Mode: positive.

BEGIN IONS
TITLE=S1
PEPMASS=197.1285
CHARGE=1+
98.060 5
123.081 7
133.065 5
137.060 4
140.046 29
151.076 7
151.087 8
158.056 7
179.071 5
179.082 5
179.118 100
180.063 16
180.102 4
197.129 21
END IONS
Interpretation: The ion is C10H17N2O2+. Retention 9.9 min.
Annotated peaks: 197.129 = precursor; 179.118 = C10H15N2O+ (H2O lost); 151.087 = C8H11N2O+ (C2H6O lost); 151.076 = C9H11O2+ (CH6N2 lost); 137.060 = C8H9O2+ (C2H8N2 lost); 133.065 = C9H9O+ (CH8N2O lost); 123.081 = C8H11O+ (C2H6N2O lost); 98.060 = C5H8NO+ (C5H9NO lost)

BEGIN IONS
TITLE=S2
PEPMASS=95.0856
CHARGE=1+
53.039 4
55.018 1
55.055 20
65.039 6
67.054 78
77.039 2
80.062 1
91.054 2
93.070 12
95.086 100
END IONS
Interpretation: The ion is C7H11+. Retention 9.3 min.
Annotated peaks: 95.086 = precursor; 67.054 = C5H7+ (C2H4 lost); 65.039 = C5H5+ (C2H6 lost); 55.055 = C4H7+ (C3H4 lost); 53.039 = C4H5+ (C3H6 lost)
Structure candidates for C7H12O [M+H-H2O]+, most likely first: 0.11 2E,4Z-Heptadien-1-ol, CCC=CC=CCO; 0.89 none of these

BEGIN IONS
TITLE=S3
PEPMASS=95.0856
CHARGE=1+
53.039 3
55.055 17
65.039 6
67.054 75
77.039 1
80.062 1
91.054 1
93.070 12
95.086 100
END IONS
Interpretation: The ion is C7H11+. Retention 10.2 min.
Annotated peaks: 95.086 = precursor; 67.054 = C5H7+ (C2H4 lost); 65.039 = C5H5+ (C2H6 lost); 55.055 = C4H7+ (C3H4 lost)

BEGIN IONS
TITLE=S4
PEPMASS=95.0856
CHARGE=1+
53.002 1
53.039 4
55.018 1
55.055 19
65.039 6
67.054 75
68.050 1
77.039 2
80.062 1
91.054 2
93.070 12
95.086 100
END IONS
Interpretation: The ion is C7H11+. Retention 9.2 min.
Annotated peaks: 95.086 = precursor; 67.054 = C5H7+ (C2H4 lost); 65.039 = C5H5+ (C2H6 lost); 55.055 = C4H7+ (C3H4 lost); 53.039 = C4H5+ (C3H6 lost)
Structure candidates for C7H12O [M+H-H2O]+, most likely first: 0.11 2E,4Z-Heptadien-1-ol, CCC=CC=CCO; 0.89 none of these

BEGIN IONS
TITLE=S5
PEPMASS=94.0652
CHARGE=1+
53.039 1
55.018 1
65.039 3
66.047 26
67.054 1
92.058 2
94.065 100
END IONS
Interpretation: The ion is C6H8N+. Likely class: Benzene and substituted derivatives. Retention 9.9 min.
Annotated peaks: 94.065 = precursor; 67.054 = C5H7+ (HCN lost); 65.039 = C5H5+ (CH3N lost); 53.039 = C4H5+ (C2H3N lost)

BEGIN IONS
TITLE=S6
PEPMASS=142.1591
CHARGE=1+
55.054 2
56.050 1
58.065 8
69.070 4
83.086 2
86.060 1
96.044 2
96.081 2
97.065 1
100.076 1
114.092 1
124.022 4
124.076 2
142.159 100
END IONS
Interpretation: The ion is C9H20N+. Retention 9.3 min.
Annotated peaks: 142.159 = precursor; 83.086 = C6H11+ (C3H9N lost); 69.070 = C5H9+ (C4H11N lost); 58.065 = C3H8N+ (C6H12 lost); 56.050 = C3H6N+ (C6H14 lost); 55.054 = C4H7+ (C5H13N lost)

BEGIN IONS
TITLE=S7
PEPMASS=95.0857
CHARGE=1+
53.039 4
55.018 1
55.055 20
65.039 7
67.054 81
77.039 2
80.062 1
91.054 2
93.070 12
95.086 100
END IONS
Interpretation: The ion is C7H11+. Retention 9.5 min.
Annotated peaks: 95.086 = precursor; 67.054 = C5H7+ (C2H4 lost); 65.039 = C5H5+ (C2H6 lost); 55.055 = C4H7+ (C3H4 lost); 53.039 = C4H5+ (C3H6 lost)

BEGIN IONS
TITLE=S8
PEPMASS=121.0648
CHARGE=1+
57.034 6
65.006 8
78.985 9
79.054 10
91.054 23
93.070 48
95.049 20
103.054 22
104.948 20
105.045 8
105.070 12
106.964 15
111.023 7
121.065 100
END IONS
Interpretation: The ion is C8H9O+. May be an in-source fragment. Retention 8.8 min.
Annotated peaks: 121.065 = precursor; 103.054 = C8H7+ (H2O lost); 95.049 = C6H7O+ (C2H2 lost); 93.070 = C7H9+ (CO lost); 91.054 = C7H7+ (CH2O lost); 79.054 = C6H7+ (C2H2O lost); 57.034 = C3H5O+ (C5H4 lost)

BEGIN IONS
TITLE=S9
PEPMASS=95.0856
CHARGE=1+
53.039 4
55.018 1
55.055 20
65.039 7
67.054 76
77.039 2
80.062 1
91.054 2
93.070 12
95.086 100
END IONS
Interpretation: The ion is C7H11+. Retention 8.9 min.
Annotated peaks: 95.086 = precursor; 67.054 = C5H7+ (C2H4 lost); 65.039 = C5H5+ (C2H6 lost); 55.055 = C4H7+ (C3H4 lost); 53.039 = C4H5+ (C3H6 lost)

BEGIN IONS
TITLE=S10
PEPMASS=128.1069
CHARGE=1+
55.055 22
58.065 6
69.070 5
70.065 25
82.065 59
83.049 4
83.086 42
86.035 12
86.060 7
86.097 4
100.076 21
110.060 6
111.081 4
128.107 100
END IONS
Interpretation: The ion is C7H14NO+. Retention 9.0 min.
Annotated peaks: 128.107 = precursor; 111.081 = C7H11O+ (NH3 lost); 100.076 = C5H10NO+ (C2H4 lost); 86.097 = C5H12N+ (C2H2O lost); 86.060 = C4H8NO+ (C3H6 lost); 83.086 = C6H11+ (CH3NO lost); 83.049 = C5H7O+ (C2H7N lost); 82.065 = C5H8N+ (C2H6O lost); 70.065 = C4H8N+ (C3H6O lost); 69.070 = C5H9+ (C2H5NO lost); 58.065 = C3H8N+ (C4H6O lost); 55.055 = C4H7+ (C3H7NO lost)

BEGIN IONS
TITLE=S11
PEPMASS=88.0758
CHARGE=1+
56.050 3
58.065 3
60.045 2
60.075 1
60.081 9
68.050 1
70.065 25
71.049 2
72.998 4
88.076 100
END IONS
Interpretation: Likely formula C4H9NO ([M+H]+, ion C4H10NO+). Retention 9.7 min.
Annotated peaks: 88.076 = precursor; 71.049 = C4H7O+ (NH3 lost); 70.065 = C4H8N+ (H2O lost); 60.081 = C3H10N+ (CO lost); 60.045 = C2H6NO+ (C2H4 lost); 58.065 = C3H8N+ (CH2O lost); 56.050 = C3H6N+ (CH4O lost)
Structure candidates for C4H9NO [M+H]+, most likely first: 0.16 2-(1-Aziridinyl)ethanol, OCCN1CC1; 0.03 butanal oxime, CCCC=NO; 0.03 N-propylformamide, CCCNC=O; 0.78 none of these

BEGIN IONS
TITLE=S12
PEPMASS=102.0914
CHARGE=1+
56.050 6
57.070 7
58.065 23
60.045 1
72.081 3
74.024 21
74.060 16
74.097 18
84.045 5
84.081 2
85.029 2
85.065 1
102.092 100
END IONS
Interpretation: The ion is C5H12NO+. Retention 9.8 min.
Annotated peaks: 102.092 = precursor; 85.065 = C5H9O+ (NH3 lost); 84.081 = C5H10N+ (H2O lost); 74.097 = C4H12N+ (CO lost); 74.060 = C3H8NO+ (C2H4 lost); 72.081 = C4H10N+ (CH2O lost); 60.045 = C2H6NO+ (C3H6 lost); 58.065 = C3H8N+ (C2H4O lost); 57.070 = C4H9+ (CH3NO lost); 56.050 = C3H6N+ (C2H6O lost)

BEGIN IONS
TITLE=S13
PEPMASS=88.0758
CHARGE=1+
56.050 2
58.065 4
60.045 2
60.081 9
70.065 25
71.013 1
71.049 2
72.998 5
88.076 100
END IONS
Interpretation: The ion is C4H10NO+. Retention 9.2 min.
Annotated peaks: 88.076 = precursor; 71.049 = C4H7O+ (NH3 lost); 70.065 = C4H8N+ (H2O lost); 60.081 = C3H10N+ (CO lost); 60.045 = C2H6NO+ (C2H4 lost); 58.065 = C3H8N+ (CH2O lost); 56.050 = C3H6N+ (CH4O lost)

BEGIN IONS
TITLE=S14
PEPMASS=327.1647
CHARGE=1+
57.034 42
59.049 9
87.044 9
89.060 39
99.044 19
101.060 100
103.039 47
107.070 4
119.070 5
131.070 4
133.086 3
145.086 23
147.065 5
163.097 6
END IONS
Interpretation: Likely formula C13H26O9 ([M+H]+, ion C13H27O9+). Retention 10.1 min.
Annotated peaks: 163.097 = C7H15O4+ (C6H12O5 lost); 147.065 = C6H11O4+ (C7H16O5 lost); 145.086 = C7H13O3+ (C6H14O6 lost); 119.070 = C5H11O3+; 107.070 = C4H11O3+; 103.039 = C4H7O3+; 101.060 = C5H9O2+; 99.044 = C5H7O2+; 89.060 = C4H9O2+; 87.044 = C4H7O2+; 59.049 = C3H7O+; 57.034 = C3H5O+

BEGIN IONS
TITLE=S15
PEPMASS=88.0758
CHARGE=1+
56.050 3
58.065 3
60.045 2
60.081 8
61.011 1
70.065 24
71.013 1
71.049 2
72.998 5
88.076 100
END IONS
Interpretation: Likely formula C4H9NO ([M+H]+, ion C4H10NO+). Retention 8.8 min.
Annotated peaks: 88.076 = precursor; 71.049 = C4H7O+ (NH3 lost); 70.065 = C4H8N+ (H2O lost); 60.081 = C3H10N+ (CO lost); 60.045 = C2H6NO+ (C2H4 lost); 58.065 = C3H8N+ (CH2O lost); 56.050 = C3H6N+ (CH4O lost)
Structure candidates for C4H9NO [M+H]+, most likely first: 0.07 3-iminobutan-2-ol, CC(=N)C(C)O; 0.07 4-iminobutan-2-ol, CC(O)CC=N; 0.05 4-iminobutan-1-ol, N=CCCCO; 0.81 none of these

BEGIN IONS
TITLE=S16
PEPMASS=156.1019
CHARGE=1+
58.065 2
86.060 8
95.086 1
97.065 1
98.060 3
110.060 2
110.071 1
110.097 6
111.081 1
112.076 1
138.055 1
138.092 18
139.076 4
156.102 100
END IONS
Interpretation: The ion is C8H14NO2+. Retention 9.6 min.
Annotated peaks: 156.102 = precursor; 139.076 = C8H11O2+ (NH3 lost); 138.092 = C8H12NO+ (H2O lost); 112.076 = C6H10NO+ (C2H4O lost); 111.081 = C7H11O+ (CH3NO lost); 110.097 = C7H12N+ (CH2O2 lost); 110.060 = C6H8NO+ (C2H6O lost); 98.060 = C5H8NO+ (C3H6O lost); 97.065 = C6H9O+ (C2H5NO lost); 95.086 = C7H11+ (CH3NO2 lost); 86.060 = C4H8NO+ (C4H6O lost); 58.065 = C3H8N+ (C5H6O2 lost)

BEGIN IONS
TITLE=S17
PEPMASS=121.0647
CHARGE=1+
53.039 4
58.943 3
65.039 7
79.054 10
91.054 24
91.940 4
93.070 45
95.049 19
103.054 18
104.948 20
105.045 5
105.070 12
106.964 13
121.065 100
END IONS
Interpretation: The ion is C8H9O+. Retention 10.1 min.
Annotated peaks: 121.065 = precursor; 103.054 = C8H7+ (H2O lost); 95.049 = C6H7O+ (C2H2 lost); 93.070 = C7H9+ (CO lost); 91.054 = C7H7+ (CH2O lost); 79.054 = C6H7+ (C2H2O lost); 65.039 = C5H5+ (C3H4O lost); 53.039 = C4H5+ (C4H4O lost)

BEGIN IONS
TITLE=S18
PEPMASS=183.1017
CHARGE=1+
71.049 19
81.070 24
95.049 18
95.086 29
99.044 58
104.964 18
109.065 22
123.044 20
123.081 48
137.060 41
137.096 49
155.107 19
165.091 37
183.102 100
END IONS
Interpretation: Likely formula C10H14O3 ([M+H]+, ion C10H15O3+). Retention 9.3 min.
Annotated peaks: 183.102 = precursor; 165.091 = C10H13O2+ (H2O lost); 155.107 = C9H15O2+ (CO lost); 137.096 = C9H13O+ (CH2O2 lost); 137.060 = C8H9O2+ (C2H6O lost); 123.081 = C8H11O+ (C2H4O2 lost); 123.044 = C7H7O2+ (C3H8O lost); 109.065 = C7H9O+ (C3H6O2 lost); 99.044 = C5H7O2+ (C5H8O lost); 95.086 = C7H11+ (C3H4O3 lost); 95.049 = C6H7O+ (C4H8O2 lost); 81.070 = C6H9+ (C4H6O3 lost); 71.049 = C4H7O+ (C6H8O2 lost)

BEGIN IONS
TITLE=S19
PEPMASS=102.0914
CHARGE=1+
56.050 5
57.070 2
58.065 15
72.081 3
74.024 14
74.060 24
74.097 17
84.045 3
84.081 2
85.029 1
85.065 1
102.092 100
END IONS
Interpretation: The ion is C5H12NO+. Retention 10.0 min.
Annotated peaks: 102.092 = precursor; 84.081 = C5H10N+ (H2O lost); 74.097 = C4H12N+ (CO lost); 74.060 = C3H8NO+ (C2H4 lost); 72.081 = C4H10N+ (CH2O lost); 58.065 = C3H8N+ (C2H4O lost); 57.070 = C4H9+ (CH3NO lost); 56.050 = C3H6N+ (C2H6O lost)

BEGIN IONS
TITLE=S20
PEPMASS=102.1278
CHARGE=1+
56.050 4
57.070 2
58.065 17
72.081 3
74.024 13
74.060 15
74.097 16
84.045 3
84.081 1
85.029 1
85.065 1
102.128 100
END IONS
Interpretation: Likely formula C6H15N ([M+H]+, ion C6H16N+). Retention 10.1 min.
Annotated peaks: 102.128 = precursor; 74.097 = C4H12N+ (C2H4 lost); 72.081 = C4H10N+ (C2H6 lost); 58.065 = C3H8N+ (C3H8 lost); 57.070 = C4H9+ (C2H7N lost)
Structure candidates for C6H15N [M+H]+, most likely first: 0.57 Triethylamine, CCN(CC)CC; 0.04 hexylamine, CCCCCCN; 0.39 none of these

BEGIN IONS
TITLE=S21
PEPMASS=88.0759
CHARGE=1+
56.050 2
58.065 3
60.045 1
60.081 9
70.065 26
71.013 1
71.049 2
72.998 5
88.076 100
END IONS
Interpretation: The ion is C4H10NO+. Retention 9.4 min.
Annotated peaks: 88.076 = precursor; 71.049 = C4H7O+ (NH3 lost); 70.065 = C4H8N+ (H2O lost); 60.081 = C3H10N+ (CO lost); 60.045 = C2H6NO+ (C2H4 lost); 58.065 = C3H8N+ (CH2O lost); 56.050 = C3H6N+ (CH4O lost)

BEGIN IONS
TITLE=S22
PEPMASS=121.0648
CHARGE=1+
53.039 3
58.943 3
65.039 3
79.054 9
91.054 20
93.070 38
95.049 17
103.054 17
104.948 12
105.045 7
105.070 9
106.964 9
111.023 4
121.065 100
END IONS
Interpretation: The ion is C8H9O+. Retention 9.1 min.
Annotated peaks: 121.065 = precursor; 103.054 = C8H7+ (H2O lost); 95.049 = C6H7O+ (C2H2 lost); 93.070 = C7H9+ (CO lost); 91.054 = C7H7+ (CH2O lost); 79.054 = C6H7+ (C2H2O lost); 65.039 = C5H5+ (C3H4O lost); 53.039 = C4H5+ (C4H4O lost)

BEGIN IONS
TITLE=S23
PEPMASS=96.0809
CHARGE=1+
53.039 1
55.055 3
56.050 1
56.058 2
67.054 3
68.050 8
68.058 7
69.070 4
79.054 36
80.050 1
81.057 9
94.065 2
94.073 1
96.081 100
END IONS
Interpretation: The ion is C6H10N+. Retention 10.1 min.
Annotated peaks: 96.081 = precursor; 79.054 = C6H7+ (NH3 lost); 69.070 = C5H9+ (HCN lost); 68.050 = C4H6N+ (C2H4 lost); 67.054 = C5H7+ (CH3N lost); 55.055 = C4H7+ (C2H3N lost)

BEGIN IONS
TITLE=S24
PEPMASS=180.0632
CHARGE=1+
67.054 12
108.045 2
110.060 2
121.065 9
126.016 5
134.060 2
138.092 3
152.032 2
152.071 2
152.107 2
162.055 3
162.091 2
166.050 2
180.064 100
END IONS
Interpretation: The ion is C7H11NNaO3+. Another ion of the same compound would help confirm this. Retention 9.6 min.
Annotated peaks: 180.064 = precursor; 152.032 = C5H7NNaO3+ (C2H4 lost); 126.016 = C3H5NNaO3+ (C4H6 lost); 110.060 = C6H8NO+ (CH3NaO2 lost); 108.045 = C6H6NO+ (CH5NaO2 lost); 67.054 = C5H7+ (C2H4NNaO3 lost)

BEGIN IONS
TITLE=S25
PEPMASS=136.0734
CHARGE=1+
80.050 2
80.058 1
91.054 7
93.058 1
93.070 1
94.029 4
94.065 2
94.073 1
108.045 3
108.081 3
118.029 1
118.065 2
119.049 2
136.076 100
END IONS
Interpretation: The ion is C8H10NO+. Retention 10.1 min.
Annotated peaks: 136.076 = precursor; 119.049 = C8H7O+ (NH3 lost); 118.065 = C8H8N+ (H2O lost); 108.081 = C7H10N+ (CO lost); 108.045 = C6H6NO+ (C2H4 lost); 94.065 = C6H8N+ (C2H2O lost); 94.029 = C5H4NO+ (C3H6 lost); 93.070 = C7H9+ (HNCO lost); 91.054 = C7H7+ (CH3NO lost); 80.050 = C5H6N+ (C3H4O lost)

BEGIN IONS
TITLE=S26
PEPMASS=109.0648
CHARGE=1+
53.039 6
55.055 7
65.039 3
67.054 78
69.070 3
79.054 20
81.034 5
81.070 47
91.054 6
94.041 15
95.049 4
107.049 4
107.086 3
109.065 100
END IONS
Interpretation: The ion is C7H9O+. Retention 9.4 min.
Annotated peaks: 109.065 = precursor; 95.049 = C6H7O+ (CH2 lost); 94.041 = C6H6O+•; 91.054 = C7H7+ (H2O lost); 81.070 = C6H9+ (CO lost); 81.034 = C5H5O+ (C2H4 lost); 79.054 = C6H7+ (CH2O lost); 67.054 = C5H7+ (C2H2O lost); 55.055 = C4H7+ (C3H2O lost); 53.039 = C4H5+ (C3H4O lost)

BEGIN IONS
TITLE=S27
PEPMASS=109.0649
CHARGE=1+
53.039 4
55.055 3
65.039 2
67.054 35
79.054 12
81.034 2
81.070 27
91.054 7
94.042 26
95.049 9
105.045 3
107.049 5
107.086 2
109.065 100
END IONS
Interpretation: The ion is C7H9O+. Retention 10.0 min.
Annotated peaks: 109.065 = precursor; 95.049 = C6H7O+ (CH2 lost); 94.042 = C6H6O+•; 91.054 = C7H7+ (H2O lost); 81.070 = C6H9+ (CO lost); 81.034 = C5H5O+ (C2H4 lost); 79.054 = C6H7+ (CH2O lost); 67.054 = C5H7+ (C2H2O lost); 65.039 = C5H5+ (C2H4O lost); 55.055 = C4H7+ (C3H2O lost); 53.039 = C4H5+ (C3H4O lost)

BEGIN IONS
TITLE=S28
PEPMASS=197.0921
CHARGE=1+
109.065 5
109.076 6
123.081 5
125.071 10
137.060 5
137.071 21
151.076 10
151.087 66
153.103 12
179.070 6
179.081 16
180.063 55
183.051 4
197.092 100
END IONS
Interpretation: The ion is C9H13N2O3+. Retention 10.1 min.
Annotated peaks: 197.092 = precursor; 179.081 = C9H11N2O2+ (H2O lost); 153.103 = C8H13N2O+ (CO2 lost); 151.087 = C8H11N2O+ (CH2O2 lost); 137.071 = C7H9N2O+ (C2H4O2 lost); 137.060 = C8H9O2+ (CH4N2O lost); 125.071 = C6H9N2O+ (C3H4O2 lost); 123.081 = C8H11O+ (CH2N2O2 lost); 109.076 = C6H9N2+ (C3H4O3 lost); 109.065 = C7H9O+ (C2H4N2O2 lost)

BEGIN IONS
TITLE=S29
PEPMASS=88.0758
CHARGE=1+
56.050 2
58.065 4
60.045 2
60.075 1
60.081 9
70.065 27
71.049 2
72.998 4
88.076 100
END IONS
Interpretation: The ion is C4H10NO+. Retention 9.0 min.
Annotated peaks: 88.076 = precursor; 71.049 = C4H7O+ (NH3 lost); 70.065 = C4H8N+ (H2O lost); 60.081 = C3H10N+ (CO lost); 60.045 = C2H6NO+ (C2H4 lost); 58.065 = C3H8N+ (CH2O lost); 56.050 = C3H6N+ (CH4O lost)

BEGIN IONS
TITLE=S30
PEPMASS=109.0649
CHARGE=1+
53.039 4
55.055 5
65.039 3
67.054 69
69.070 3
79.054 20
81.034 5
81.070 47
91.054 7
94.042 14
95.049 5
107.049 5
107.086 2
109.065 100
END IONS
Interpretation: The ion is C7H9O+. Retention 9.6 min.
Annotated peaks: 109.065 = precursor; 95.049 = C6H7O+ (CH2 lost); 94.042 = C6H6O+•; 91.054 = C7H7+ (H2O lost); 81.070 = C6H9+ (CO lost); 81.034 = C5H5O+ (C2H4 lost); 79.054 = C6H7+ (CH2O lost); 67.054 = C5H7+ (C2H2O lost); 65.039 = C5H5+ (C2H4O lost); 55.055 = C4H7+ (C3H2O lost); 53.039 = C4H5+ (C3H4O lost)

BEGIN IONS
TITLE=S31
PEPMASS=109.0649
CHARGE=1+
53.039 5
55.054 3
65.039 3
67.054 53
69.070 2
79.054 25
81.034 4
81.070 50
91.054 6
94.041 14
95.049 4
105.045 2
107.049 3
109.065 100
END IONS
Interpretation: The ion is C7H9O+. Retention 10.1 min.
Annotated peaks: 109.065 = precursor; 95.049 = C6H7O+ (CH2 lost); 94.041 = C6H6O+•; 91.054 = C7H7+ (H2O lost); 81.070 = C6H9+ (CO lost); 81.034 = C5H5O+ (C2H4 lost); 79.054 = C6H7+ (CH2O lost); 67.054 = C5H7+ (C2H2O lost); 65.039 = C5H5+ (C2H4O lost); 55.054 = C4H7+ (C3H2O lost); 53.039 = C4H5+ (C3H4O lost)

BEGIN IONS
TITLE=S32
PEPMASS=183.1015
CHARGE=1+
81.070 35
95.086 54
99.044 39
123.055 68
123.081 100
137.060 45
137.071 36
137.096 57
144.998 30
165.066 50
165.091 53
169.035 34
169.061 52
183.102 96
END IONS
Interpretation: The ion is C10H15O3+. Retention 8.9 min.
Annotated peaks: 183.102 = precursor; 165.091 = C10H13O2+ (H2O lost); 137.096 = C9H13O+ (CH2O2 lost); 137.060 = C8H9O2+ (C2H6O lost); 123.081 = C8H11O+ (C2H4O2 lost); 99.044 = C5H7O2+ (C5H8O lost); 95.086 = C7H11+ (C3H4O3 lost); 81.070 = C6H9+ (C4H6O3 lost)
Structure candidates for C10H14O3 [M+H]+, most likely first: 0.21 7,7-dimethyl-2-oxobicyclo[2.2.1]heptane-1-carboxylic acid, CC1(C)C2CCC1(C(=O)O)C(=O)C2; 0.04 5-oxo-1,2-campholide, CC12CC(=O)C(CC(=O)O1)C2(C)C; 0.75 none of these

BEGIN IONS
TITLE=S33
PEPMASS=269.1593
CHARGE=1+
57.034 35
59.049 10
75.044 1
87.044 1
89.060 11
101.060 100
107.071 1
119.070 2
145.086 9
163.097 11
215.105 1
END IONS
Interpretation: Likely formula C11H24O7 ([M+H]+, ion C11H25O7+). Retention 8.9 min.
Annotated peaks: 163.097 = C7H15O4+ (C4H10O3 lost); 145.086 = C7H13O3+ (C4H12O4 lost); 101.060 = C5H9O2+ (C6H16O5 lost); 89.060 = C4H9O2+ (C7H16O5 lost); 59.049 = C3H7O+; 57.034 = C3H5O+
Structure candidates for C11H24O7 [M+H]+, most likely first: 0.21 1,3-bis[2-(2-hydroxyethoxy)ethoxy]propan-2-ol, OCCOCCOCC(O)COCCOCCO; 0.09 2-[2-[2,3-bis(2-hydroxyethoxy)propoxy]ethoxy]ethanol, OCCOCCOCC(COCCO)OCCO; 0.07 2-[2-[1,3-bis(2-hydroxyethoxy)propan-2-yloxy]ethoxy]ethanol, OCCOCCOC(COCCO)COCCO; 0.03 OCCOCCOCC(CO)OCCOCCO (in silico); 0.60 none of these

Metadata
Mass spectrometer: Q Exactive HF
Study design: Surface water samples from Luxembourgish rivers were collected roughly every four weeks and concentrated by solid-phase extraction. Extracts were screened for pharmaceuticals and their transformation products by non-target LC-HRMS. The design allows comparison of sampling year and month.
Material: river surface water
Setting: river, Luxembourg monitoring
Extract: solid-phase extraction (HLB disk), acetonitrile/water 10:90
Method: LC-HRMS Q Exactive HF, positive mode
Data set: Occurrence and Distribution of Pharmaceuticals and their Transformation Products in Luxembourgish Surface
